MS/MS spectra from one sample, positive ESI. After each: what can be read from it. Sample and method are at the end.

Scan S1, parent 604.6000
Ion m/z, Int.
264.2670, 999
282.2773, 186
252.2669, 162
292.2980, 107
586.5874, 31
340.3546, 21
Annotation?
Head-group and chain ions give ceramide: Cer 18:1;O2/22:0, C40H79NO3, [M+H-H2O]+. RT = 64.2 min.
Peak assignments: 292.2980 = C20H38N+; 282.2773 = C18H36NO+; 264.2670 = C18H34N+; 252.2669 = C17H34N+

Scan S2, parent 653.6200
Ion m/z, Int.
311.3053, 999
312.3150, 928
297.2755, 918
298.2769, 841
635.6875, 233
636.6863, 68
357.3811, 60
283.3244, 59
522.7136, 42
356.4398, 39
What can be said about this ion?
No confident match or formula. RT = 64.3 min

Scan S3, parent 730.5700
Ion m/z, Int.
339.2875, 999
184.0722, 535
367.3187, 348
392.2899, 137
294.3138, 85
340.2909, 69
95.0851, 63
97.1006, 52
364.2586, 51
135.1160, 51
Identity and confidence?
Ion formula C41H81NO7P+; adduct and structure open. Class: Glycerophospholipids. RT = 64.6 min.
Peak assignments: 392.2899 = C20H43NO4P+; 367.3187 = C23H43O3+; 364.2586 = C18H39NO4P+; 339.2875 = C21H39O3+; 294.3138 = C20H40N+; 184.0722 = C5H15NO4P+; 135.1160 = C10H15+; 97.1006 = C7H13+; 95.0851 = C7H11+

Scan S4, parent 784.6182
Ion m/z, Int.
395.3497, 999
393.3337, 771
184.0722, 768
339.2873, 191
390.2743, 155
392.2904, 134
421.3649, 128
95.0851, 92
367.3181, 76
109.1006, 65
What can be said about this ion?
Ion formula C45H87NO7P+; adduct and structure open. Class: Glycerophospholipids. RT = 64.6 min.
Peak assignments: 421.3649 = C27H49O3+; 395.3497 = C25H47O3+; 393.3337 = C25H45O3+; 390.2743 = C20H41NO4P+; 367.3181 = C23H43O3+; 339.2873 = C21H39O3+; 184.0722 = C5H15NO4P+; 109.1006 = C8H13+; 95.0851 = C7H11+

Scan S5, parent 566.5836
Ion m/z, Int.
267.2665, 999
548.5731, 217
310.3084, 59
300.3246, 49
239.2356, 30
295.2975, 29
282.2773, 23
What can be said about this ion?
C37H76NO2+; most likely C37H75NO2 as [M+H]+. No structure assigned. RT = 64.8 min.
Peak assignments: 548.5731 = C37H74NO+ (loss of H2O); 310.3084 = C20H40NO+; 300.3246 = C19H42NO+; 267.2665 = C18H35O+

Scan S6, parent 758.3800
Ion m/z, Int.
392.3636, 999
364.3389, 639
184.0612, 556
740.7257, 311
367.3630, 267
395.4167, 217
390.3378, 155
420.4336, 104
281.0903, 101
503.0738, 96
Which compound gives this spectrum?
Best formula C41H49F2N7O5 as [M+H]+; not identified further. RT = 64.8 min

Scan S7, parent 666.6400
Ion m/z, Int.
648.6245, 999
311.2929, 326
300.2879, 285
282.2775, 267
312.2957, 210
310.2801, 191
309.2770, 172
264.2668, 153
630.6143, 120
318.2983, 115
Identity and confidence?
C42H84NO4+; most likely C42H83NO4 as [M+H]+. No structure assigned. RT = 64.9 min.
Peak assignments: 648.6245 = C42H82NO3+ (loss of H2O); 630.6143 = C42H80NO2+ (loss of 2 H2O); 318.2983 = C18H40NO3+; 311.2929 = C20H39O2+; 309.2770 = C20H37O2+; 300.2879 = C18H38NO2+; 282.2775 = C18H36NO+; 264.2668 = C18H34N+

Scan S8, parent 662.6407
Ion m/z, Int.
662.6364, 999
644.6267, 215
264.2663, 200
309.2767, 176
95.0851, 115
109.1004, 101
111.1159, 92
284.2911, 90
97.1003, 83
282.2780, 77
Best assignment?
Head-group and chain ions give ceramide: Cer 18:1;O2/25:1, C43H83NO3, [M+H]+. Double-bond positions are not determined. RT = 65.0 min.
Peak assignments: 662.6364 = C43H84NO3+ (precursor); 644.6267 = C43H82NO2+ (loss of H2O); 309.2767 = C20H37O2+; 282.2780 = C18H36NO+; 264.2663 = C18H34N+; 111.1159 = C8H15+; 109.1004 = C8H13+; 97.1003 = C7H13+; 95.0851 = C7H11+

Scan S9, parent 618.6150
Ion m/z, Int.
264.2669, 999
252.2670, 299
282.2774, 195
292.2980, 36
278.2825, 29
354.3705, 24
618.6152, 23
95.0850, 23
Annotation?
Level 3: Cer 18:1;O2/23:0 | C41H81NO3 | [M+H-H2O]+. Double-bond positions are not determined. RT = 65.0 min.
Peak assignments: 618.6152 = C41H80NO2+ (precursor); 282.2774 = C18H36NO+; 264.2669 = C18H34N+; 252.2670 = C17H34N+

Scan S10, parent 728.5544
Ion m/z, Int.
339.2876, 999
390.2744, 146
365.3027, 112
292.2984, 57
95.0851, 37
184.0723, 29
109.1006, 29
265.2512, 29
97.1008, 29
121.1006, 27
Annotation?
C41H79NO7P+; most likely C41H78NO7P as [M+H]+. No structure assigned. Class: Glycerophospholipids. RT = 65.0 min.
Peak assignments: 390.2744 = C20H41NO4P+; 365.3027 = C23H41O3+; 339.2876 = C21H39O3+; 292.2984 = C20H38N+

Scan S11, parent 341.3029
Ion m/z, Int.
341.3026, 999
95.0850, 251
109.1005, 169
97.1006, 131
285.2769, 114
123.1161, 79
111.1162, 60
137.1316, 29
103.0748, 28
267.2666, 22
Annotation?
Ion formula C21H41O3+; adduct and structure open. Class: Glycerolipids. May be an in-source fragment. RT = 65.6 min.
Peak assignments: 341.3026 = C21H41O3+ (precursor); 285.2769 = C18H37O2+ (loss of C3H4O); 267.2666 = C18H35O+ (loss of C3H6O2); 137.1316 = C10H17+; 123.1161 = C9H15+; 111.1162 = C8H15+; 109.1005 = C8H13+; 103.0748 = C5H11O2+; 97.1006 = C7H13+; 95.0850 = C7H11+

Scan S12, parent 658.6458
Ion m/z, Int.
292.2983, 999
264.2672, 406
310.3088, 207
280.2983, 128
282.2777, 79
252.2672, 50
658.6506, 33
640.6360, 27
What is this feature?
Lipid: Cer 44:2;O2 (C44H85NO3, [M+H-H2O]+). Sum composition; the individual chains are not resolved. RT = 65.7 min.
Peak assignments: 658.6506 = C44H84NO2+ (precursor); 310.3088 = C20H40NO+; 292.2983 = C20H38N+; 282.2777 = C18H36NO+; 280.2983 = C19H38N+; 264.2672 = C18H34N+; 252.2672 = C17H34N+

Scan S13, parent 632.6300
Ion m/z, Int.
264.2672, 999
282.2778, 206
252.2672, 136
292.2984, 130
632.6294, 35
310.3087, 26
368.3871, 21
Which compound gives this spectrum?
Lipid: Cer 18:1;O2/24:0 (C42H83NO3, [M+H-H2O]+). RT = 65.8 min.
Peak assignments: 632.6294 = C42H82NO2+ (precursor); 292.2984 = C20H38N+; 282.2778 = C18H36NO+; 264.2672 = C18H34N+; 252.2672 = C17H34N+

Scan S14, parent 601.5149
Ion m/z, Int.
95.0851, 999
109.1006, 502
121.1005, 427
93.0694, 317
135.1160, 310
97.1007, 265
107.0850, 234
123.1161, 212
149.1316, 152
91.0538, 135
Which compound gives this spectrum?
C39H69O4+; most likely C39H70O5 as [M+H-H2O]+. No structure assigned. Class: Glycerolipids. RT = 66.3 min.
Peak assignments: 149.1316 = C11H17+; 135.1160 = C10H15+; 123.1161 = C9H15+; 121.1005 = C9H13+; 109.1006 = C8H13+; 107.0850 = C8H11+; 97.1007 = C7H13+; 95.0851 = C7H11+; 93.0694 = C7H9+; 91.0538 = C7H7+

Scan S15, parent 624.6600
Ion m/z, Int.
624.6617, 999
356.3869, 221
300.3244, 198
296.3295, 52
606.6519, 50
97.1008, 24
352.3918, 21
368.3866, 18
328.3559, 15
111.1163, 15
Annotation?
Ion C41H86NO2+; neutral C41H85NO2, RDBE 0; structure open. RT = 66.3 min.
Peak assignments: 624.6617 = C41H86NO2+ (precursor); 606.6519 = C41H84NO+ (loss of H2O); 368.3866 = C24H50NO+; 356.3869 = C23H50NO+; 352.3918 = C24H50N+; 328.3559 = C21H46NO+; 300.3244 = C19H42NO+; 296.3295 = C20H42N+; 111.1163 = C8H15+; 97.1008 = C7H13+

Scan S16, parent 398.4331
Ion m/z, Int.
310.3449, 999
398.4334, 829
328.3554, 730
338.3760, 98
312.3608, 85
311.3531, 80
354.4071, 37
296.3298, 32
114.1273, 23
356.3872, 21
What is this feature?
Ion formula C26H56NO+; adduct and structure open. RT = 66.4 min.
Peak assignments: 398.4334 = C26H56NO+ (precursor); 338.3760 = C23H48N+ (loss of C3H8O); 328.3554 = C21H46NO+ (loss of C5H10); 312.3608 = C21H46N+ (loss of C5H10O); 310.3449 = C21H44N+ (loss of C5H12O)

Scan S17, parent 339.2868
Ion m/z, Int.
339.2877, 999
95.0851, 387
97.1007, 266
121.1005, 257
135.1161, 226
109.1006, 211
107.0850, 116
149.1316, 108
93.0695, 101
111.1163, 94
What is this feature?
Ion formula C21H39O3+; adduct and structure open. RT = 66.5 min.
Peak assignments: 339.2877 = C21H39O3+ (precursor); 149.1316 = C11H17+ (loss of C10H22O3); 135.1161 = C10H15+; 121.1005 = C9H13+; 111.1163 = C8H15+; 109.1006 = C8H13+; 107.0850 = C8H11+; 97.1007 = C7H13+; 95.0851 = C7H11+; 93.0695 = C7H9+

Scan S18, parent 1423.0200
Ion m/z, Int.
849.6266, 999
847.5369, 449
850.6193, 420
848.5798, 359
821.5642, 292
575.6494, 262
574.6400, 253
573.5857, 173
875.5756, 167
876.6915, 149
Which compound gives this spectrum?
Unassigned. RT = 66.5 min

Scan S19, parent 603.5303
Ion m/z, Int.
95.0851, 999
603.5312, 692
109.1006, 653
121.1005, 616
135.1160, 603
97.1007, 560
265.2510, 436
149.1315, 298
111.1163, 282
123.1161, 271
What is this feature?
C39H71O4+; most likely C39H72O5 as [M+H-H2O]+. No structure assigned. Class: Glycerolipids. RT = 66.6 min.
Peak assignments: 603.5312 = C39H71O4+ (precursor); 265.2510 = C18H33O+; 149.1315 = C11H17+; 135.1160 = C10H15+; 123.1161 = C9H15+; 121.1005 = C9H13+; 111.1163 = C8H15+; 109.1006 = C8H13+; 97.1007 = C7H13+; 95.0851 = C7H11+

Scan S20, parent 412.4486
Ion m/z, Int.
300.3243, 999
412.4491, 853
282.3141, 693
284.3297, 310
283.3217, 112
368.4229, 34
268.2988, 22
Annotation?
C27H58NO+; most likely C27H58NO as [M]+. No structure assigned. Class: Organonitrogen compounds. RT = 66.8 min.
Peak assignments: 412.4491 = C27H58NO+ (precursor); 300.3243 = C19H42NO+ (loss of C8H16); 284.3297 = C19H42N+ (loss of C8H16O); 282.3141 = C19H40N+ (loss of C8H18O)

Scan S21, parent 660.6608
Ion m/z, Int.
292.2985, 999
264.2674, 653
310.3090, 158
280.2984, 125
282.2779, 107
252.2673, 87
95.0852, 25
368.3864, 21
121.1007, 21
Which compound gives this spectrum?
Lipid: Cer 44:1;O2 (C44H87NO3, [M+H-H2O]+). Sum composition; the individual chains are not resolved. RT = 67.2 min.
Peak assignments: 310.3090 = C20H40NO+; 292.2985 = C20H38N+; 282.2779 = C18H36NO+; 280.2984 = C19H38N+; 264.2674 = C18H34N+; 252.2673 = C17H34N+

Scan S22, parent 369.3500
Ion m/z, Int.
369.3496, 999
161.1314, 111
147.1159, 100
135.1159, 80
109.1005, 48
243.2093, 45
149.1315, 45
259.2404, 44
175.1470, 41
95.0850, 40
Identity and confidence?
Ion formula C27H45+; adduct and structure open. Class: Steroids and steroid derivatives. RT = 67.3 min.
Peak assignments: 369.3496 = C27H45+ (precursor); 259.2404 = C19H31+ (loss of C8H14); 243.2093 = C18H27+ (loss of C9H18); 175.1470 = C13H19+ (loss of C14H26); 161.1314 = C12H17+; 149.1315 = C11H17+; 147.1159 = C11H15+; 135.1159 = C10H15+; 109.1005 = C8H13+; 95.0850 = C7H11+

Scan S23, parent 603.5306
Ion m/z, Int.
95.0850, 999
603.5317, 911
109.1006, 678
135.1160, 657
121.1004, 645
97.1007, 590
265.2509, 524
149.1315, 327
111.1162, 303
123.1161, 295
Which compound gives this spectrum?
Ion formula C39H71O4+; adduct and structure open. RT = 67.7 min.
Peak assignments: 603.5317 = C39H71O4+ (precursor); 265.2509 = C18H33O+; 149.1315 = C11H17+; 135.1160 = C10H15+; 123.1161 = C9H15+; 121.1004 = C9H13+; 111.1162 = C8H15+; 109.1006 = C8H13+; 97.1007 = C7H13+; 95.0850 = C7H11+

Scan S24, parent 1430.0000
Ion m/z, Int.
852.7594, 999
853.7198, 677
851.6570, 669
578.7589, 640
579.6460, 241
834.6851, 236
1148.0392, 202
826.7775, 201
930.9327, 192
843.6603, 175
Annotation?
Unknown. RT = 68.0 min

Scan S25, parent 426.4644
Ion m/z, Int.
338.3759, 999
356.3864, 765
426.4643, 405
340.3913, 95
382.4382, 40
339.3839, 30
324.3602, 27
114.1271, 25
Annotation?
Ion formula C28H60NO+; adduct and structure open. Class: Organonitrogen compounds. RT = 68.1 min.
Peak assignments: 426.4643 = C28H60NO+ (precursor); 356.3864 = C23H50NO+ (loss of C5H10); 340.3913 = C23H50N+ (loss of C5H10O); 338.3759 = C23H48N+ (loss of C5H12O)

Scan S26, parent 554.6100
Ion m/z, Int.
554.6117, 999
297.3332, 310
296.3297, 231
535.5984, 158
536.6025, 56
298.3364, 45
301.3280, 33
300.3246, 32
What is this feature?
Unassigned. RT = 68.1 min

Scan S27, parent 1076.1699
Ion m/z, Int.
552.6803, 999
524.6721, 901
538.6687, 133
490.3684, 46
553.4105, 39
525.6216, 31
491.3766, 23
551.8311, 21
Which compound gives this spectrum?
Unassigned. RT = 68.2 min

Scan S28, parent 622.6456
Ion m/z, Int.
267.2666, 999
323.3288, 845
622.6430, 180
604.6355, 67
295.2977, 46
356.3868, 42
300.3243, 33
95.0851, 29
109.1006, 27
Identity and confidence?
Best ion formula, uncertain: C41H84NO2+. RT = 68.3 min.
Peak assignments: 622.6430 = C41H84NO2+ (precursor); 604.6355 = C41H82NO+ (loss of H2O); 356.3868 = C23H50NO+; 323.3288 = C22H43O+; 295.2977 = C20H39O+; 267.2666 = C18H35O+

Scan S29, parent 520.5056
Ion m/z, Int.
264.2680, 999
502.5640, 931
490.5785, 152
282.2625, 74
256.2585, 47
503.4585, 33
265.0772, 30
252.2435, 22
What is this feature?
Head-group and chain ions give ceramide: Cer 18:1;O2/16:0, C34H67NO3, [M+H-H2O]+. Double-bond positions are not determined. RT = 68.4 min.
Peak assignments: 264.2680 = C18H34N+

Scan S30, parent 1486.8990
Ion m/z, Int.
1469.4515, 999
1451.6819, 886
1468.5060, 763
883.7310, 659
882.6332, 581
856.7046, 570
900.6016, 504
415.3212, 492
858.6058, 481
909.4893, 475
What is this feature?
No annotation. RT = 68.9 min

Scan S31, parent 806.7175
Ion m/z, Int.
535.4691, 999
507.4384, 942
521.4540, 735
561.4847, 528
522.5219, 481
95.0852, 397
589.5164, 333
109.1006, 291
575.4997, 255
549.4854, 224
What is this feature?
Ion formula C50H96NO6+; adduct and structure open. Class: Glycerolipids. RT = 69.2 min.
Peak assignments: 589.5164 = C38H69O4+; 575.4997 = C37H67O4+; 561.4847 = C36H65O4+; 549.4854 = C35H65O4+; 535.4691 = C34H63O4+; 522.5219 = C34H68NO2+; 521.4540 = C33H61O4+; 507.4384 = C32H59O4+; 109.1006 = C8H13+; 95.0852 = C7H11+

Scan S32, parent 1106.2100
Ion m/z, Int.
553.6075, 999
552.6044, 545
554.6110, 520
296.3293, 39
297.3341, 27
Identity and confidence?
No confident match or formula. RT = 69.3 min

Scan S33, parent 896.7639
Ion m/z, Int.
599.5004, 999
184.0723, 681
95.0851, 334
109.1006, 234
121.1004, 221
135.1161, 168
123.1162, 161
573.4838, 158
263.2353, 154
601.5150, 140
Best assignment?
triacylglycerol; TG 54:6; C57H98O6; [M+NH4]+. RT = 69.4 min.
Peak assignments: 601.5150 = C39H69O4+; 599.5004 = C39H67O4+; 573.4838 = C37H65O4+; 263.2353 = C18H31O+; 135.1161 = C10H15+; 123.1162 = C9H15+; 121.1004 = C9H13+; 109.1006 = C8H13+; 95.0851 = C7H11+

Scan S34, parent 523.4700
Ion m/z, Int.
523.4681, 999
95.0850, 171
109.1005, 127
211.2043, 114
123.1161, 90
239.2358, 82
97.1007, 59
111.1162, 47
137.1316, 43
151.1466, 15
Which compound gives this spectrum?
Ion formula C33H63O4+; adduct and structure open. Class: Glycerolipids. RT = 69.6 min.
Peak assignments: 523.4681 = C33H63O4+ (precursor); 239.2358 = C16H31O+; 211.2043 = C14H27O+; 151.1466 = C11H19+; 137.1316 = C10H17+; 123.1161 = C9H15+; 111.1162 = C8H15+; 109.1005 = C8H13+; 97.1007 = C7H13+; 95.0850 = C7H11+

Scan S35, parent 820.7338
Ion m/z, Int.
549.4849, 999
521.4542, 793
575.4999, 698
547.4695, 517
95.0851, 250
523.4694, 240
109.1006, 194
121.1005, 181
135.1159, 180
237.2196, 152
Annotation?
triacylglycerol; TG 48:2; C51H94O6; [M+NH4]+. Sum composition; the individual chains are not resolved. RT = 69.8 min.
Peak assignments: 575.4999 = C37H67O4+; 549.4849 = C35H65O4+; 547.4695 = C35H63O4+; 523.4694 = C33H63O4+; 521.4542 = C33H61O4+; 237.2196 = C16H29O+; 135.1159 = C10H15+; 121.1005 = C9H13+; 109.1006 = C8H13+; 95.0851 = C7H11+

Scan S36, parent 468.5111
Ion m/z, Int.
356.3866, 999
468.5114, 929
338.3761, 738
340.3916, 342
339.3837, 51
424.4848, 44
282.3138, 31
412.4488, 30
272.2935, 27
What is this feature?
C31H66NO+; most likely C31H66NO as [M]+. No structure assigned. RT = 69.8 min.
Peak assignments: 468.5114 = C31H66NO+ (precursor); 424.4848 = C29H62N+ (loss of C2H4O); 356.3866 = C23H50NO+ (loss of C8H16); 340.3916 = C23H50N+ (loss of C8H16O); 338.3761 = C23H48N+ (loss of C8H18O)

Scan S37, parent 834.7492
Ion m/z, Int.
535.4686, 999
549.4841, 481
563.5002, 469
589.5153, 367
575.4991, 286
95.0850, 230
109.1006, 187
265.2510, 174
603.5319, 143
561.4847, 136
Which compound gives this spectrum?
Level 3: TG 49:2 | C52H96O6 | [M+NH4]+. Only the total of carbons and double bonds is known. RT = 69.9 min.
Peak assignments: 603.5319 = C39H71O4+; 589.5153 = C38H69O4+; 575.4991 = C37H67O4+; 563.5002 = C36H67O4+; 561.4847 = C36H65O4+; 549.4841 = C35H65O4+; 535.4686 = C34H63O4+; 265.2510 = C18H33O+; 109.1006 = C8H13+; 95.0850 = C7H11+

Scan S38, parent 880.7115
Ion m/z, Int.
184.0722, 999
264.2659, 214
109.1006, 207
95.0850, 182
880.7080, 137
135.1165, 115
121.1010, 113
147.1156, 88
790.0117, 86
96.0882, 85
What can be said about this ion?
Level 3: PC O-44:4 | C52H98NO7P | [M+H]+. Only the total of carbons and double bonds is known. RT = 69.9 min.
Peak assignments: 880.7080 = C52H99NO7P+ (precursor); 264.2659 = C18H34N+; 184.0722 = C5H15NO4P+; 147.1156 = C11H15+; 135.1165 = C10H15+; 121.1010 = C9H13+; 109.1006 = C8H13+; 95.0850 = C7H11+

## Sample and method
Source: Homo sapiens
MS platform: LTQ Orbitrap Velos
Preparation in this study: MPLEx chloroform/methanol extraction of cells; lipid (organic) phase dried and analysed by reversed-phase LC-MS/MS on LTQ Orbitrap Velos, positive mode, HSS T3 column.
Run details: method: lipidomics, positive mode, LC-MS/MS, LTQ Orbitrap Velos; treatment: icMERS-CoV infection; extract: MPLEx chloroform/methanol, lipid phase; material: primary human airway epithelial cells; time: 48 h
Dataset: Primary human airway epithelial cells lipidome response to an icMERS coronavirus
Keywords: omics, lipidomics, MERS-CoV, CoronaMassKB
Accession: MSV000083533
